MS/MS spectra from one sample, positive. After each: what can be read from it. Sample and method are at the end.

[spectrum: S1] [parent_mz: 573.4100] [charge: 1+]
57.0704 / 143 <C4H9+>
71.0859 / 154 <C5H11+>
73.0287 / 82 <C3H5O2+>
81.0701 / 35
85.1010 / 133 <C6H13+>
87.0442 / 43 <C4H7O2+>
89.0597 / 243
95.0857 / 35
109.1014 / 76 <C8H13+>
133.0861 / 123
177.0892 / 44 <C9H14NaO2+>
317.1722 / 1000 <C17H26NaO4+>
317.2096 / 34
318.1759 / 170
573.4176 / 249 <C33H58NaO6+ precursor>
Call: C33H58NaO6+; most likely C33H58O6 as [M+Na]+. No structure assigned. (p = 0.90). Elutes at 5.6 min.

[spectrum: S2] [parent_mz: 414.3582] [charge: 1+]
51.9594 / 37
55.0548 / 36
57.0704 / 258 <C4H9+>
62.9716 / 40
69.0702 / 93 <C5H9+>
71.0859 / 110 <C5H11+>
81.0701 / 206 <C6H9+>
83.0856 / 81 <C6H11+>
85.1015 / 61 <C6H13+>
87.0441 / 60 <C4H7O2+>
93.0697 / 59 <C7H9+>
95.0857 / 343 <C7H11+>
97.0650 / 514 <C6H9O+>
97.1010 / 58 <C7H13+>
107.0855 / 59 <C8H11+>
109.1014 / 81 <C8H13+>
115.0757 / 65 <C6H11O2+>
116.0528 / 48
119.0856 / 1000 <C9H11+>
121.0647 / 189 <C8H9O+>
121.1004 / 44
123.0805 / 600
123.1165 / 56 <C9H15+>
141.0910 / 844 <C8H13O2+>
142.0945 / 50
159.0817 / 46 <C11H11O+>
397.3448 / 98
Call: C24H48NO4+; most likely C24H44O4 as [M+NH4]+. No structure assigned. (p = 0.98). Elutes at 5.5 min.

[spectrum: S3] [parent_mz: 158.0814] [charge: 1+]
57.0703 / 34
73.0287 / 1000 <C3H5O2+ (C4H7NO lost)>
74.0320 / 40
86.0602 / 300 <C4H8NO+ (C3H4O2 lost)>
87.0442 / 167 <C4H7O2+ (C3H5NO lost)>
90.9767 / 244
100.0757 / 52 <C5H10NO+ (C2H2O2 lost)>
102.0915 / 191 <C5H12NO+ (C2O2 lost)>
112.0756 / 46 <C6H10NO+ (CH2O2 lost)>
158.0815 / 711 <C7H12NO3+ precursor>
Call: Ion formula probably C7H12NO3+. (p = 0.81). Elutes at 6.2 min.

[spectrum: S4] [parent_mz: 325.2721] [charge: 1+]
55.0547 / 16 <C4H7+>
57.0704 / 84 <C4H9+>
59.0497 / 22 <C3H7O+>
67.0546 / 71 <C5H7+>
69.0702 / 67 <C5H9+>
71.0858 / 58 <C5H11+>
81.0701 / 139 <C6H9+>
83.0858 / 64 <C6H11+>
85.1013 / 21 <C6H13+>
87.0440 / 19 <C4H7O2+>
90.9766 / 21
93.0700 / 18 <C7H9+>
95.0856 / 140 <C7H11+>
97.0650 / 18 <C6H9O+>
97.1012 / 57 <C7H13+>
99.0805 / 22
107.0857 / 20 <C8H11+>
109.1012 / 134 <C8H13+>
121.1013 / 71
123.1168 / 65 <C9H15+>
135.1167 / 53 <C10H15+ (C10H22O3 lost)>
137.1322 / 18 <C10H17+ (C10H20O3 lost)>
149.1327 / 22 <C11H17+ (C9H20O3 lost)>
169.1223 / 17 <C10H17O2+ (C10H20O lost)>
279.2328 / 21
307.1906 / 50
307.2624 / 68 <C20H35O2+ (H2O lost)>
325.2715 / 1000 <C20H37O3+ precursor>
Call: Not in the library, but it fragments like FOH 18:2 offset by +58.0055 = +C2H2O2. 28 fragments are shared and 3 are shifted. Ion C20H37O3+, neutral C20H36O3. The scaffold is a hypothesis. Elutes at 5.1 min.

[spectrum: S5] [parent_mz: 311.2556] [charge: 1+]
55.0548 / 47 <C4H7+>
57.0704 / 110 <C4H9+>
67.0547 / 37 <C5H7+>
69.0702 / 83 <C5H9+>
71.0496 / 33 <C4H7O+>
71.0858 / 102 <C5H11+>
81.0702 / 85 <C6H9+>
83.0493 / 59 <C5H7O+>
83.0857 / 93 <C6H11+>
85.0648 / 28 <C5H9O+>
85.1013 / 49 <C6H13+>
93.0699 / 40 <C7H9+>
95.0855 / 92 <C7H11+>
97.0649 / 37 <C6H9O+>
97.1014 / 76 <C7H13+>
107.0856 / 47 <C8H11+>
109.1015 / 79 <C8H13+>
111.0806 / 26 <C7H11O+>
121.1015 / 56
123.1168 / 40 <C9H15+ (C10H20O3 lost)>
125.0963 / 30
135.1172 / 38 <C10H15+ (C9H20O3 lost)>
137.1328 / 28 <C10H17+ (C9H18O3 lost)>
139.1121 / 34 <C9H15O+ (C10H20O2 lost)>
149.1325 / 41 <C11H17+ (C8H18O3 lost)>
270.3157 / 42
275.2739 / 26
311.2555 / 1000 <C19H35O3+ precursor>
Call: MG 16:1, C19H36O4, [M+H-H2O]+ (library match). The chain is known only by its carbons and double bonds. Belongs to monoacylglycerol. Elutes at 4.9 min.

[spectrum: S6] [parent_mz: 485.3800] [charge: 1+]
55.0548 / 73 <C4H7+>
57.0704 / 79 <C4H9+>
71.0495 / 63 <C4H7O+>
71.0859 / 87 <C5H11+>
81.0699 / 133 <C6H9+>
85.1012 / 34
93.0699 / 39
95.0855 / 161 <C7H11+>
97.1014 / 71 <C7H13+>
99.0441 / 1000 <C5H7O2+>
100.0472 / 37
101.0598 / 122 <C5H9O2+>
105.0699 / 70 <C8H9+>
109.0651 / 89 <C7H9O+>
109.1013 / 88 <C8H13+>
119.0856 / 79 <C9H11+>
121.1016 / 82
133.1014 / 278 <C10H13+>
147.1169 / 144 <C11H15+>
149.0964 / 37
157.1015 / 78 <C12H13+>
175.1119 / 465 <C12H15O+>
176.1161 / 70
193.1225 / 571 <C12H17O2+>
194.1259 / 79
195.1022 / 34
439.3472 / 97
485.3747 / 120
Call: C26H54NaO6+; most likely C26H54O6 as [M+Na]+. No structure assigned. Class: Organooxygen compounds. This ion alone may not settle the call. (p = 0.92). Elutes at 5.4 min.

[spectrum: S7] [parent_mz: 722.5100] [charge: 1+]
57.0704 / 60 <C4H9+>
71.0859 / 137 <C5H11+>
85.1013 / 89 <C6H13+>
86.0966 / 95 <C5H12N+>
87.0442 / 126 <C4H7O2+>
89.0598 / 521
121.0649 / 76 <C8H9O+>
125.0000 / 39
131.0705 / 33
133.0860 / 272
147.0806 / 50 <C10H11O+>
149.0961 / 41 <C10H13O+>
165.0911 / 34
177.1125 / 85
184.0735 / 1000 <C5H15NO4P+>
185.0773 / 66
247.2055 / 80 <C17H27O+>
291.2313 / 94 <C19H31O2+>
Call: Formula only (level 4): ion C41H73NO7P+; adduct uncertain. Elutes at 4.4 min.

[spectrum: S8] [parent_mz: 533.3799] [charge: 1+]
57.0704 / 31 <C4H9+>
69.0703 / 28 <C5H9+>
71.0858 / 29 <C5H11+>
81.0351 / 15
81.0700 / 67 <C6H9+>
83.0858 / 17 <C6H11+>
89.0597 / 59
95.0853 / 18 <C7H11+>
121.1011 / 24
133.0862 / 19
135.1171 / 17 <C10H15+>
149.0971 / 19 <C10H13O+>
167.1068 / 19 <C10H15O2+>
171.1380 / 23 <C10H19O2+>
195.1003 / 24 <C9H16NaO3+>
221.1149 / 22 <C11H18NaO3+>
231.8915 / 17
233.1157 / 71 <C12H18NaO3+>
249.1100 / 27 <C12H18NaO4+>
251.1271 / 35
277.1412 / 198 <C14H22NaO4+>
278.1454 / 25
533.3819 / 1000 <C30H54NaO6+ precursor>
Call: C30H54NaO6+; most likely C30H54O6 as [M+Na]+. No structure assigned. (p = 0.90). Elutes at 5.5 min.

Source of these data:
Organism or sample type: Homo sapiens
Mass spectrometer: Q Exactive
Time: day 4
Method: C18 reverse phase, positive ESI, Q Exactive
Material: arm skin swab
Extract: ethanol-water (9:1)
Keywords: SEED, untargeted metabolomics, fecal
Repository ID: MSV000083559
